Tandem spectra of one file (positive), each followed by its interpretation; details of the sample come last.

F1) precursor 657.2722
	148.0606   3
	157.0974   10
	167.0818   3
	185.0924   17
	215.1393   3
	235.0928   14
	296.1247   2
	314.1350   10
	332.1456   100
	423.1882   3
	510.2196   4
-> Ion C27H41N6O13+, likely [M+H]+ of C27H40N6O13; structure open. Likely class: Peptidomimetics. Estimated probability 0.95. RT = 1.0 min.
Peak formulas, by exact mass: 157.0974 = C7H13N2O2+ | 185.0924 = C8H13N2O3+ | 314.1350 = C13H20N3O6+ | 332.1456 = C13H22N3O7+
Structure candidates for C27H40N6O13 [M+H]+, most likely first: CC(C)C(NC(=O)C(CC(=O)O)NC(=O)C1CCC(=O)N1)C(=O)N1CCCC1C(=O)NC(CO)C(=O)NC(CCC(=O)O)C(=O)O (in silico) (0.22) | none of these (0.78)

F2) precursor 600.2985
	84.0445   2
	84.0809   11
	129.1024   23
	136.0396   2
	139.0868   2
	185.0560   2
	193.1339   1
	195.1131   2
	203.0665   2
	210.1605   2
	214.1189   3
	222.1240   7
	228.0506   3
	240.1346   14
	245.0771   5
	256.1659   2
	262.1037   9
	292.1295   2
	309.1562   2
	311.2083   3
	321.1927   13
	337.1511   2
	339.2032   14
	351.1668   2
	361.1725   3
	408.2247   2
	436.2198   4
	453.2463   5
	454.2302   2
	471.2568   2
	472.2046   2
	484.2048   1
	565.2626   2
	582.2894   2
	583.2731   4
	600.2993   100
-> Ion C25H42N7O10+, likely [M+H]+ of C25H41N7O10; structure open. Estimated probability 0.99. RT = 1.1 min.
Peak formulas, by exact mass: 84.0445 = C4H6NO+ | 84.0809 = C5H10N+ | 129.1024 = C6H13N2O+ | 136.0396 = C7H6NO2+ | 139.0868 = C7H11N2O+ | 193.1339 = C11H17N2O+ | 195.1131 = C10H15N2O2+ | 210.1605 = C11H20N3O+ | 214.1189 = C9H16N3O3+ | 222.1240 = C11H16N3O2+ | 240.1346 = C11H18N3O3+ | 256.1659 = C12H22N3O3+ | 309.1562 = C14H21N4O4+ | 311.2083 = C15H27N4O3+ | 321.1927 = C16H25N4O3+ | 337.1511 = C15H21N4O5+ | 339.2032 = C16H27N4O4+ | 351.1668 = C16H23N4O5+ | 408.2247 = C19H30N5O5+ | 436.2198 = C20H30N5O6+ | 453.2463 = C20H33N6O6+ | 454.2302 = C20H32N5O7+ | 471.2568 = C20H35N6O7+ | 565.2626 = C25H37N6O9+ (loss of H2O + NH3) | 582.2894 = C25H40N7O9+ (loss of H2O) | 583.2731 = C25H39N6O10+ (loss of NH3) | 600.2993 = C25H42N7O10+ (precursor)
Structure candidates for C25H41N7O10 [M+H]+, most likely first: CC(C)C(NC(=O)C(CCCCN)NC(=O)C1CCC(=O)N1)C(=O)NC(CC(N)=O)C(=O)NC(CCC(=O)O)C(=O)O (in silico) (0.13) | none of these (0.87)

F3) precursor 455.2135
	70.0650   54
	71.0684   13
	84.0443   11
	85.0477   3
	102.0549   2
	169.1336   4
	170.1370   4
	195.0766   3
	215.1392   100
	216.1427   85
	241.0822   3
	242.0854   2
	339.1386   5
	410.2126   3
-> Ion C20H31N4O8+, likely [M+H]+ of C20H30N4O8; structure open. Estimated probability 0.96. RT = 1.0 min.
Peak formulas, by exact mass: 70.0650 = C4H8N+ | 84.0443 = C4H6NO+ | 169.1336 = C9H17N2O+ | 215.1392 = C10H19N2O3+
Structure candidates, most likely first: CC(C)C(NC(=O)C1CCCN1C(=O)C(CCC(=O)O)NC(=O)C1CCC(=O)N1)C(=O)O as [M+H]+ (in silico) (0.14) | CC(C)C(NC(=O)C1CCCN1C(=O)C(CCC(=O)O)NC(=O)C(N)CCC(=O)O)C(=O)O as [M+H-H2O]+ (in silico) (0.06) | none of these (0.80)

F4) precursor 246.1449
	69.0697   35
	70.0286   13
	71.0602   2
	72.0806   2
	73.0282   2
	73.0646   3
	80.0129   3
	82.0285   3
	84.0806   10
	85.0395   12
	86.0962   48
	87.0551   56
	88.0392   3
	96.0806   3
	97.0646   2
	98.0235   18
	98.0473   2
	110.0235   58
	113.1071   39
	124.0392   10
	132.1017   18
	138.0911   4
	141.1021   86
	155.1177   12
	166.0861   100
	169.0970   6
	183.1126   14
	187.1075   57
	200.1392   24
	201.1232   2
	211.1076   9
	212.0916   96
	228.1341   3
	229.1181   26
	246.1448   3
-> Ion C10H20N3O4+, likely [M+H]+ of C10H19N3O4; structure open. Likely class: Carboxylic acids and derivatives. Estimated probability 1.00. RT = 1.1 min.
Peak formulas, by exact mass: 69.0697 = C5H9+ | 70.0286 = C3H4NO+ | 84.0806 = C5H10N+ | 85.0395 = C3H5N2O+ | 86.0962 = C5H12N+ | 87.0551 = C3H7N2O+ | 98.0235 = C4H4NO2+ | 110.0235 = C5H4NO2+ | 113.1071 = C6H13N2+ | 124.0392 = C6H6NO2+ | 132.1017 = C6H14NO2+ | 138.0911 = C8H12NO+ | 141.1021 = C7H13N2O+ | 155.1177 = C8H15N2O+ (loss of C2H5NO3) | 166.0861 = C9H12NO2+ (loss of CH8N2O2) | 169.0970 = C8H13N2O2+ (loss of C2H7NO2) | 183.1126 = C9H15N2O2+ (loss of CH5NO2) | 187.1075 = C8H15N2O3+ (loss of C2H5NO) | 200.1392 = C9H18N3O2+ (loss of CH2O2) | 211.1076 = C10H15N2O3+ (loss of H2O + NH3) | 229.1181 = C10H17N2O4+ (loss of NH3) | 246.1448 = C10H20N3O4+ (precursor)
Structure candidates for C10H19N3O4 [M+H]+, most likely first: Asparaginyl-Isoleucine, CCC(C)C(NC(=O)C(N)CC(N)=O)C(=O)O (0.18) | Asn-Leu, CC(C)CC(NC(=O)C(N)CC(N)=O)C(=O)O (0.04) | none of these (0.78)

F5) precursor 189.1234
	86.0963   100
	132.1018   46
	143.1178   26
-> Ion formula C8H17N2O3+; adduct and structure open. Possibly formed in the source. Estimated probability 1.00. RT = 1.1 min.
Peak formulas, by exact mass: 86.0963 = C5H12N+ | 132.1018 = C6H14NO2+ (loss of C2H3NO) | 143.1178 = C7H15N2O+ (loss of CH2O2)

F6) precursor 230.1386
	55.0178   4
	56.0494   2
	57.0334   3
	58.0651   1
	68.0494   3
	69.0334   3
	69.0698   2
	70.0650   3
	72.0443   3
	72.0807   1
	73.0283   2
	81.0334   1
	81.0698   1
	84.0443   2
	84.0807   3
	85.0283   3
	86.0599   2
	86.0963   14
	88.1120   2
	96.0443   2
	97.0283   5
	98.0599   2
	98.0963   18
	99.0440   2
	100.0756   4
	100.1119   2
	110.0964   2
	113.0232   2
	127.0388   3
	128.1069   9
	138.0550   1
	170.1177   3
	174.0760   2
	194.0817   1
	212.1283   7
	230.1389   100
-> Ion formula C11H20NO4+; adduct and structure open. Estimated probability 0.99. RT = 1.1 min.
Peak formulas, by exact mass: 55.0178 = C3H3O+ | 56.0494 = C3H6N+ | 57.0334 = C3H5O+ | 58.0651 = C3H8N+ | 68.0494 = C4H6N+ | 69.0334 = C4H5O+ | 69.0698 = C5H9+ | 70.0650 = C4H8N+ | 72.0443 = C3H6NO+ | 72.0807 = C4H10N+ | 73.0283 = C3H5O2+ | 81.0334 = C5H5O+ | 81.0698 = C6H9+ | 84.0443 = C4H6NO+ | 84.0807 = C5H10N+ | 85.0283 = C4H5O2+ | 86.0599 = C4H8NO+ | 86.0963 = C5H12N+ | 88.1120 = C5H14N+ | 96.0443 = C5H6NO+ | 97.0283 = C5H5O2+ | 98.0599 = C5H8NO+ | 98.0963 = C6H12N+ | 99.0440 = C5H7O2+ | 100.0756 = C5H10NO+ | 100.1119 = C6H14N+ | 110.0964 = C7H12N+ | 113.0232 = C5H5O3+ | 127.0388 = C6H7O3+ | 128.1069 = C7H14NO+ | 170.1177 = C9H16NO2+ (loss of C2H4O2) | 174.0760 = C7H12NO4+ (loss of C4H8) | 212.1283 = C11H18NO3+ (loss of H2O) | 230.1389 = C11H20NO4+ (precursor)

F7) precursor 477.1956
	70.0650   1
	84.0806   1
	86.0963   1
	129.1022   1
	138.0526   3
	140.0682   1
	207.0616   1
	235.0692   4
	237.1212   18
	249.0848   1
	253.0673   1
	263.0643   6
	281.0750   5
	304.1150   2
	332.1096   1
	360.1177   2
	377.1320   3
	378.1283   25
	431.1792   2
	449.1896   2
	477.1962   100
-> Ion C20H30N4NaO8+, likely [M+Na]+ of C20H30N4O8; structure open. Estimated probability 0.93. RT = 1.0 min.
Peak formulas, by exact mass: 129.1022 = C6H13N2O+ | 138.0526 = C5H9NNaO2+ | 140.0682 = C5H11NNaO2+ | 207.0616 = C6H11N2O6+ | 235.0692 = C9H12N2NaO4+ | 237.1212 = C10H18N2NaO3+ | 263.0643 = C10H12N2NaO5+ | 281.0750 = C10H14N2NaO6+ | 304.1150 = C14H19NNaO5+ | 377.1320 = C16H22N2NaO7+ | 477.1962 = C20H30N4NaO8+ (precursor)
Structure candidates for C20H30N4O8 [M+Na]+, most likely first: CC(C)C(NC(=O)C1CCCN1C(=O)C(CCC(=O)O)NC(=O)C1CCC(=O)N1)C(=O)O (in silico) (0.21) | none of these (0.79)

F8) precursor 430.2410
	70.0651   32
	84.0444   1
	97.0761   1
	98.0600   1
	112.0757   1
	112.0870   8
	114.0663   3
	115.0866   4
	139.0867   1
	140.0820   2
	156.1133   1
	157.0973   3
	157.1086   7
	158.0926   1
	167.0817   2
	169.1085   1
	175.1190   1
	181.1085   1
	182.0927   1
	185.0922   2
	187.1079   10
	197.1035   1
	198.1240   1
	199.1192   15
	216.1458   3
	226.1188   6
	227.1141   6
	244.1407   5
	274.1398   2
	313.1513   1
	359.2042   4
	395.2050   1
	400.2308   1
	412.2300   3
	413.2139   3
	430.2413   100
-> Ion C17H32N7O6+, likely [M+H]+ of C17H31N7O6; structure open. Estimated probability 1.00. RT = 1.0 min.
Peak formulas, by exact mass: 70.0651 = C4H8N+ | 112.0870 = C5H10N3+ | 114.0663 = C4H8N3O+ | 115.0866 = C5H11N2O+ | 140.0820 = C6H10N3O+ | 157.0973 = C7H13N2O2+ | 157.1086 = C6H13N4O+ | 167.0817 = C8H11N2O2+ | 185.0922 = C8H13N2O3+ | 187.1079 = C8H15N2O3+ | 199.1192 = C8H15N4O2+ | 216.1458 = C8H18N5O2+ | 226.1188 = C10H16N3O3+ | 227.1141 = C9H15N4O3+ | 244.1407 = C9H18N5O3+ | 274.1398 = C11H20N3O5+ | 359.2042 = C14H27N6O5+ (loss of C3H5NO) | 400.2308 = C16H30N7O5+ (loss of CH2O) | 412.2300 = C17H30N7O5+ (loss of H2O) | 413.2139 = C17H29N6O6+ (loss of NH3) | 430.2413 = C17H32N7O6+ (precursor)

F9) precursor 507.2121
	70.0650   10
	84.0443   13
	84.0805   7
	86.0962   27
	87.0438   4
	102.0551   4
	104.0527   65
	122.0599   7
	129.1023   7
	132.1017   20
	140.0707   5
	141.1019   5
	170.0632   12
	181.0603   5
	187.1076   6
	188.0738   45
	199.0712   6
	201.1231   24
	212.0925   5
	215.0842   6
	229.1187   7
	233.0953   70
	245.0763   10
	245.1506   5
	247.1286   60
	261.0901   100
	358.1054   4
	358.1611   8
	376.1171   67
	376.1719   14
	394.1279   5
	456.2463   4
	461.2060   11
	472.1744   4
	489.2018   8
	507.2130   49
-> Ion C20H35N4O9S+, likely [M+H]+ of C20H34N4O9S; structure open. Estimated probability 0.97. RT = 1.0 min.
Peak formulas, by exact mass: 70.0650 = C4H8N+ | 84.0443 = C4H6NO+ | 84.0805 = C5H10N+ | 86.0962 = C5H12N+ | 87.0438 = C4H7O2+ | 102.0551 = C4H8NO2+ | 104.0527 = C4H10NS+ | 122.0599 = C7H8NO+ | 129.1023 = C6H13N2O+ | 132.1017 = C6H14NO2+ | 140.0707 = C7H10NO2+ | 141.1019 = C7H13N2O+ | 170.0632 = C8H12NOS+ | 181.0603 = C8H9N2O3+ | 187.1076 = C8H15N2O3+ | 188.0738 = C8H14NO2S+ | 199.0712 = C8H11N2O4+ | 201.1231 = C9H17N2O3+ | 212.0925 = C10H14NO4+ | 215.0842 = C9H15N2O2S+ | 229.1187 = C10H17N2O4+ | 245.0763 = C9H13N2O6+ | 247.1286 = C10H19N2O5+ | 358.1611 = C15H24N3O7+ | 376.1171 = C14H22N3O7S+ | 376.1719 = C15H26N3O8+ | 394.1279 = C14H24N3O8S+ | 461.2060 = C19H33N4O7S+ (loss of CH2O2) | 472.1744 = C20H30N3O8S+ (loss of H2O + NH3) | 489.2018 = C20H33N4O8S+ (loss of H2O) | 507.2130 = C20H35N4O9S+ (precursor)
Structure candidates for C20H34N4O9S [M+H]+, most likely first: CSCCC(N)C(=O)NC(CCC(=O)O)C(=O)NC(CC(=O)O)C(=O)NC(CC(C)C)C(=O)O (in silico) (0.07) | CCC(C)C(NC(=O)C(CC(=O)O)NC(=O)C(CCC(=O)O)NC(=O)C(N)CCSC)C(=O)O (in silico) (0.05) | none of these (0.88)

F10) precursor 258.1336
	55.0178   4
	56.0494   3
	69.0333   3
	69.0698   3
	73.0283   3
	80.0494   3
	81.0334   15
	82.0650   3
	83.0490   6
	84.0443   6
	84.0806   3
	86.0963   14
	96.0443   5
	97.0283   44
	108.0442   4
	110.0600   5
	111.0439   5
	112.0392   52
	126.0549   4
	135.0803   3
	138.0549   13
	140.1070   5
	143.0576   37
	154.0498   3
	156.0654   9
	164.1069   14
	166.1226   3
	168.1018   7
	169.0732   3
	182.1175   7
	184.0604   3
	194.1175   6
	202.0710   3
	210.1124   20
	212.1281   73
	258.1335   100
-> Ion formula C12H20NO5+; adduct and structure open. Estimated probability 0.99. RT = 1.1 min.
Peak formulas, by exact mass: 55.0178 = C3H3O+ | 69.0333 = C4H5O+ | 69.0698 = C5H9+ | 73.0283 = C3H5O2+ | 80.0494 = C5H6N+ | 81.0334 = C5H5O+ | 83.0490 = C5H7O+ | 84.0443 = C4H6NO+ | 84.0806 = C5H10N+ | 86.0963 = C5H12N+ | 96.0443 = C5H6NO+ | 97.0283 = C5H5O2+ | 108.0442 = C6H6NO+ | 110.0600 = C6H8NO+ | 111.0439 = C6H7O2+ | 112.0392 = C5H6NO2+ | 126.0549 = C6H8NO2+ | 138.0549 = C7H8NO2+ | 140.1070 = C8H14NO+ | 156.0654 = C7H10NO3+ | 164.1069 = C10H14NO+ (loss of C2H6O4) | 166.1226 = C10H16NO+ (loss of C2H4O4) | 168.1018 = C9H14NO2+ (loss of C3H6O3) | 182.1175 = C10H16NO2+ (loss of C2H4O3) | 194.1175 = C11H16NO2+ (loss of CH2O2 + H2O) | 202.0710 = C8H12NO5+ (loss of C4H8) | 210.1124 = C11H16NO3+ (loss of CH4O2) | 212.1281 = C11H18NO3+ (loss of CH2O2) | 258.1335 = C12H20NO5+ (precursor)

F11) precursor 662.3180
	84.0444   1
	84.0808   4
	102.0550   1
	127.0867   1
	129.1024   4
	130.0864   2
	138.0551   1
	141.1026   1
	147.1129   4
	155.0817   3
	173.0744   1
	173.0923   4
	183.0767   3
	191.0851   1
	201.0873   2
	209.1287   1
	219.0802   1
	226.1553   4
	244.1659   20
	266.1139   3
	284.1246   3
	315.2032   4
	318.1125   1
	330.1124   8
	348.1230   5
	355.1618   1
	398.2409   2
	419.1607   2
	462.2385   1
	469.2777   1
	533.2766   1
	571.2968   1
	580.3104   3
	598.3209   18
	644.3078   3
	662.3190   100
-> Ion C27H48N7O10S+, likely [M+H]+ of C27H47N7O10S; structure open. Likely class: Polypeptides. Estimated probability 0.94. RT = 1.0 min.
Peak formulas, by exact mass: 84.0444 = C4H6NO+ | 84.0808 = C5H10N+ | 102.0550 = C4H8NO2+ | 127.0867 = C6H11N2O+ | 129.1024 = C6H13N2O+ | 130.0864 = C6H12NO2+ | 138.0551 = C7H8NO2+ | 141.1026 = C7H13N2O+ | 147.1129 = C6H15N2O2+ | 155.0817 = C7H11N2O2+ | 173.0923 = C7H13N2O3+ | 183.0767 = C8H11N2O3+ | 226.1553 = C11H20N3O2+ | 244.1659 = C11H22N3O3+ | 315.2032 = C14H27N4O4+ | 462.2385 = C19H36N5O6S+ | 571.2968 = C26H43N4O10+ (loss of CH5N3S) | 580.3104 = C23H46N7O8S+ (loss of C4H2O2) | 644.3078 = C27H46N7O9S+ (loss of H2O) | 662.3190 = C27H48N7O10S+ (precursor)
Structure candidates for C27H47N7O10S [M+H]+, most likely first: CC(NC(=O)C(N)CCC(=O)O)C(=O)NC(CCS(C)=O)C(=O)NC(C)C(=O)N1CCCC1C(=O)NC(CCCCN)C(=O)O (in silico) (0.17) | none of these (0.83)

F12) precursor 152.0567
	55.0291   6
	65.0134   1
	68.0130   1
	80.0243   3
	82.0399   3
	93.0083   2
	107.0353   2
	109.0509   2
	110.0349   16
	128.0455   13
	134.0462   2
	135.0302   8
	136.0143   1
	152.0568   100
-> Ion formula C5H6N5O+; adduct and structure open. Likely class: Imidazopyrimidines. Estimated probability 1.00. RT = 1.1 min.
Peak formulas, by exact mass: 55.0291 = C2H3N2+ (loss of C3H3N3O) | 65.0134 = C3HN2+ (loss of C2H5N3O) | 80.0243 = C3H2N3+ (loss of C2H4N2O) | 82.0399 = C3H4N3+ (loss of C2H2N2O) | 93.0083 = C4HN2O+ (loss of CH5N3) | 107.0353 = C4H3N4+ (loss of CH3NO) | 109.0509 = C4H5N4+ (loss of HNCO) | 110.0349 = C4H4N3O+ (loss of CH2N2) | 134.0462 = C5H4N5+ (loss of H2O) | 135.0302 = C5H3N4O+ (loss of NH3) | 152.0568 = C5H6N5O+ (precursor)

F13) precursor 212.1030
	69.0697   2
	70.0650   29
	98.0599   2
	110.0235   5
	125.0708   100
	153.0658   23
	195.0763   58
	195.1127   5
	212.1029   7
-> Ion C9H14N3O3+, likely [M+H]+ of C9H13N3O3; structure open. Estimated probability 0.98. RT = 1.1 min.
Peak formulas, by exact mass: 70.0650 = C4H8N+ | 110.0235 = C5H4NO2+ | 125.0708 = C6H9N2O+ (loss of C3H5NO2) | 153.0658 = C7H9N2O2+ (loss of C2H5NO) | 195.0763 = C9H11N2O3+ (loss of NH3) | 212.1029 = C9H14N3O3+ (precursor)
Structure candidates for C9H13N3O3 [M+H]+, most likely first: NC(=O)CC1NC(=O)C2CCCN2C1=O (in silico) (0.12) | none of these (0.88)

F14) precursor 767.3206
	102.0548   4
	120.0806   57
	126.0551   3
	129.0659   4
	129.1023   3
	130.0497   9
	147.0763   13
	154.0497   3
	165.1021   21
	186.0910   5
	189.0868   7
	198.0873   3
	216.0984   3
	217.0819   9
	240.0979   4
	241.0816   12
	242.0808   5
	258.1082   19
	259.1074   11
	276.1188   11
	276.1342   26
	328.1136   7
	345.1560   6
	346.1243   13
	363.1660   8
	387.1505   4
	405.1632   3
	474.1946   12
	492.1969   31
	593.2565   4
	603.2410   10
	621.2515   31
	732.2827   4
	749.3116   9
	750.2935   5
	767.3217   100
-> Ion C32H47N8O14+, likely [M+H]+ of C32H46N8O14; structure open. Estimated probability 0.97. RT = 1.0 min.
Peak formulas, by exact mass: 102.0548 = C4H8NO2+ | 120.0806 = C8H10N+ | 126.0551 = C6H8NO2+ | 129.0659 = C5H9N2O2+ | 129.1023 = C6H13N2O+ | 130.0497 = C5H8NO3+ | 147.0763 = C5H11N2O3+ | 154.0497 = C7H8NO3+ | 165.1021 = C9H13N2O+ | 186.0910 = C12H12NO+ | 189.0868 = C7H13N2O4+ | 198.0873 = C8H12N3O3+ | 217.0819 = C8H13N2O5+ | 240.0979 = C10H14N3O4+ | 241.0816 = C10H13N2O5+ | 242.0808 = C14H12NO3+ | 258.1082 = C10H16N3O5+ | 259.1074 = C14H15N2O3+ | 276.1188 = C10H18N3O6+ | 276.1342 = C14H18N3O3+ | 328.1136 = C13H18N3O7+ | 346.1243 = C13H20N3O8+ | 363.1660 = C17H23N4O5+ | 474.1946 = C17H28N7O9+ | 492.1969 = C23H30N3O9+ | 621.2515 = C27H37N6O11+ | 732.2827 = C32H42N7O13+ (loss of H2O + NH3) | 749.3116 = C32H45N8O13+ (loss of H2O) | 750.2935 = C32H44N7O14+ (loss of NH3) | 767.3217 = C32H47N8O14+ (precursor)
Structure candidates for C32H46N8O14 [M+H]+, most likely first: NC(=O)CCC(NC(=O)C(CCC(=O)O)NC(=O)C(CCC(=O)O)NC(=O)C(CO)NC(=O)C(CCC(N)=O)NC(=O)C(N)Cc1ccccc1)C(=O)O (0.48) | none of these (0.52)

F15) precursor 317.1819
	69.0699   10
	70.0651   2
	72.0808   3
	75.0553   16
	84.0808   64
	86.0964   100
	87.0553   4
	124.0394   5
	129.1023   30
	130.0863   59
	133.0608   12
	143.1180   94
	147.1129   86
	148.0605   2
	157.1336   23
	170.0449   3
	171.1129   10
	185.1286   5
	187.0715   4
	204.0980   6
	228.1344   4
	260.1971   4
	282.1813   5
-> Ion C13H25N4O5+, likely [M+H]+ of C13H24N4O5; structure open. Estimated probability 0.92. RT = 1.2 min.
Peak formulas, by exact mass: 69.0699 = C5H9+ | 75.0553 = C2H7N2O+ | 84.0808 = C5H10N+ | 86.0964 = C5H12N+ | 124.0394 = C6H6NO2+ | 129.1023 = C6H13N2O+ | 130.0863 = C6H12NO2+ | 133.0608 = C4H9N2O3+ | 143.1180 = C7H15N2O+ | 147.1129 = C6H15N2O2+ | 157.1336 = C8H17N2O+ | 171.1129 = C8H15N2O2+ | 185.1286 = C9H17N2O2+ | 204.0980 = C7H14N3O4+ | 228.1344 = C10H18N3O3+ (loss of C3H7NO2)

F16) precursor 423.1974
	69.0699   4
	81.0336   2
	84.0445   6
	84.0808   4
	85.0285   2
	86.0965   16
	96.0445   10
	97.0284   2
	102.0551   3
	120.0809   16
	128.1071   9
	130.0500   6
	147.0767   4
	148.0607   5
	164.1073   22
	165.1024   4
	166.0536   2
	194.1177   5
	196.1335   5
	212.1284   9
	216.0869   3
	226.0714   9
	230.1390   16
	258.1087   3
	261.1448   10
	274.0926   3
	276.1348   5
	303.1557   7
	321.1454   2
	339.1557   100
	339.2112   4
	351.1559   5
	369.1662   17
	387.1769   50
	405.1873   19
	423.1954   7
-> Ion C17H31N2O10+, likely [M+H]+ of C17H30N2O10; structure open. Likely class: Carboxylic acids and derivatives. Estimated probability 0.94. RT = 1.0 min.
Peak formulas, by exact mass: 84.0445 = C4H6NO+ | 84.0808 = C5H10N+ | 86.0965 = C5H12N+ | 96.0445 = C5H6NO+ | 120.0809 = C8H10N+ | 128.1071 = C7H14NO+ | 130.0500 = C5H8NO3+ | 148.0607 = C5H10NO4+ | 164.1073 = C10H14NO+ | 165.1024 = C9H13N2O+ | 194.1177 = C11H16NO2+ | 196.1335 = C11H18NO2+ | 212.1284 = C11H18NO3+ | 226.0714 = C10H12NO5+ | 230.1390 = C11H20NO4+ | 261.1448 = C11H21N2O5+ | 303.1557 = C13H23N2O6+ | 339.1557 = C16H23N2O6+ (loss of CH8O4) | 351.1559 = C17H23N2O6+ (loss of H8O4) | 369.1662 = C17H25N2O7+ (loss of 3 H2O) | 387.1769 = C17H27N2O8+ (loss of 2 H2O) | 405.1873 = C17H29N2O9+ (loss of H2O) | 423.1954 = C17H31N2O10+ (precursor)
Structure candidates for C17H30N2O10 [M+H]+, most likely first: N-Fructosyl isoleucylglutamate, CCC(C)C(NCC1(O)OCC(O)C(O)C1O)C(=O)NC(CCC(=O)O)C(=O)O (0.14) | CC(C)CC(NCC(=O)C(O)C(O)C(O)CO)C(=O)NC(CCC(=O)O)C(=O)O (in silico) (0.10) | none of these (0.76)

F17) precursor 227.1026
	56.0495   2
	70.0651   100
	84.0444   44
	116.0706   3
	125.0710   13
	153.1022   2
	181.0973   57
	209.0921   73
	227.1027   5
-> Ion formula C10H15N2O4+; adduct and structure open. Estimated probability 1.00. RT = 1.0 min.
Peak formulas, by exact mass: 70.0651 = C4H8N+ | 84.0444 = C4H6NO+ | 125.0710 = C6H9N2O+ | 181.0973 = C9H13N2O2+ (loss of CH2O2) | 209.0921 = C10H13N2O3+ (loss of H2O) | 227.1027 = C10H15N2O4+ (precursor)

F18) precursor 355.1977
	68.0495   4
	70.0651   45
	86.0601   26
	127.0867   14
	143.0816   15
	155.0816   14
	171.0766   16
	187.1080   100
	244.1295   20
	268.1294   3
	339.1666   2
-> Ion C16H27N4O5+, likely [M+H]+ of C16H26N4O5; structure open. Estimated probability 0.93. RT = 1.0 min.
Peak formulas, by exact mass: 70.0651 = C4H8N+ | 86.0601 = C4H8NO+ | 127.0867 = C6H11N2O+ | 143.0816 = C6H11N2O2+ | 155.0816 = C7H11N2O2+ | 171.0766 = C7H11N2O3+ | 187.1080 = C8H15N2O3+ | 244.1295 = C10H18N3O4+

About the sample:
Source: Bifidobacterium longum
Acquired on: Orbitrap Fusion Lumos
Preparation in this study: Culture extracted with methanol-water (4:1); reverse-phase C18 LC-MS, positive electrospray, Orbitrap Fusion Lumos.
Sample: method: C18 reverse phase, positive ESI, Orbitrap Fusion Lumos; extract: methanol-water (4:1); treatment: GR-7 (bile salt hydrolase inhibitor) with cholic acid and deoxycholic acid; time: 8 hours; material: culture
Project: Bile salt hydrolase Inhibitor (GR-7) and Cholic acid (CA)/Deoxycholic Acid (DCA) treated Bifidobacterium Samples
